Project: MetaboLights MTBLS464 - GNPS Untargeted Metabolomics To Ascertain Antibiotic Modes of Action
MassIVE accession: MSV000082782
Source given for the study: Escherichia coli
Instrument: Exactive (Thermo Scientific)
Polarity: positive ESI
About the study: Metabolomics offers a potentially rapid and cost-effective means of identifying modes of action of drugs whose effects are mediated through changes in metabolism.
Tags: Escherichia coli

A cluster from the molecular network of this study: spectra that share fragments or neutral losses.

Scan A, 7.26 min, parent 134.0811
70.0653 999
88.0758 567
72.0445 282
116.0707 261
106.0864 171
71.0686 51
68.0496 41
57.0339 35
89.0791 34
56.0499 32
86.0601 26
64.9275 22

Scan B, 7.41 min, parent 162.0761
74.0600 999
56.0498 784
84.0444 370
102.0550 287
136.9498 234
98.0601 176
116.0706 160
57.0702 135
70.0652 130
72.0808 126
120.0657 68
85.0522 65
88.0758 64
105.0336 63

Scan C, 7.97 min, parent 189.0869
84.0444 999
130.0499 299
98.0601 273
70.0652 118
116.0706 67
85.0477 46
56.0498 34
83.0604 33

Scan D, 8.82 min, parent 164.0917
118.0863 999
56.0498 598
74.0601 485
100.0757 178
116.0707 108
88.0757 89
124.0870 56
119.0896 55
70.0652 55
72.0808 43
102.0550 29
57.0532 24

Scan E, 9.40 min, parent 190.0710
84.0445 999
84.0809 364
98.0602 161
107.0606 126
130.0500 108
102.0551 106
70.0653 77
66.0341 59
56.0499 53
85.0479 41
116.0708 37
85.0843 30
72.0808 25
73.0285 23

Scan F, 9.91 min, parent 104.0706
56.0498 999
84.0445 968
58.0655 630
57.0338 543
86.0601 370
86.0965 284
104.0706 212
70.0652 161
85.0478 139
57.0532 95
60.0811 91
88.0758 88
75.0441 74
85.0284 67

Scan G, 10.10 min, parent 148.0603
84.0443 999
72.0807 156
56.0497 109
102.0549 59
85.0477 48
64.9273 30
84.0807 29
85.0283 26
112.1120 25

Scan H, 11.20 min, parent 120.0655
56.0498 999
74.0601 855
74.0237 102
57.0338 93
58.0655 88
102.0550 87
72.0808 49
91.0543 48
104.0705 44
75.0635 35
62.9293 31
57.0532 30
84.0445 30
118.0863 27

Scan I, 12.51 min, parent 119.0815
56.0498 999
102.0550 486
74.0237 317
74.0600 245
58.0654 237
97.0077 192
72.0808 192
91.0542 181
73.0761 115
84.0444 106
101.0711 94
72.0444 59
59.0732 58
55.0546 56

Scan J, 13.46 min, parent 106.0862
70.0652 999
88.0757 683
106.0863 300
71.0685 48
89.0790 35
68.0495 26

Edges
E = G +C2H2O (42.0107)
G = H +CO (27.9948)
E = C +O -HN (0.9841)
A = H +CH2 (14.0156)
H = I +O -HN (0.9840)
H = F +O (15.9949)
D = H +C2H4O (44.0262)
B = H +C2H2O (42.0105)
A = J +CO (27.9949)

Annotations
G: Fragment formulas: 102.0549 C4H8NO2+, 84.0443 C4H6NO+, 56.0497 C3H6N+. glutamic acid, NC(CCC(=O)O)C(=O)O; C5H9NO4, [M+H]+. No standard was run. Class: Carboxylic acids and derivatives. (p = 0.91)
E: [M+H]+ of C7H11NO5. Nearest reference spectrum N-acetyl-dl-glutamic acid, CC(=O)NC(CCC(=O)O)C(=O)O; the fit is partial, so an isomer is as likely.
H: Likely formula C4H9NO3 ([M+H]+, ion C4H10NO3+). (p = 0.97)
C: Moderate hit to Aceglutamide, CC(O)=NC(CCC(=N)O)C(=O)O; C7H12N2O4 as [M+H]+. The formula is firmer than the structure.
A: [M+H]+ of C5H11NO3: N,N-Bis(2-hydroxyethyl)formamide, O=CN(CCO)CCO, or an isomer much like it.
I: Likely formula C4H10N2O2 ([M+H]+, ion C4H11N2O2+).
F: Composition C4H10NO2+; not identified further.
D: Putatively Bicine (C6H13NO4, [M+H]+): O=C(O)CN(CCO)CCO
B: Likely formula C6H11NO4 ([M+H]+, ion C6H12NO4+). (p = 0.95)
J: Putatively Diethanolamine (C4H11NO2, [M+H]+): OCCNCCO
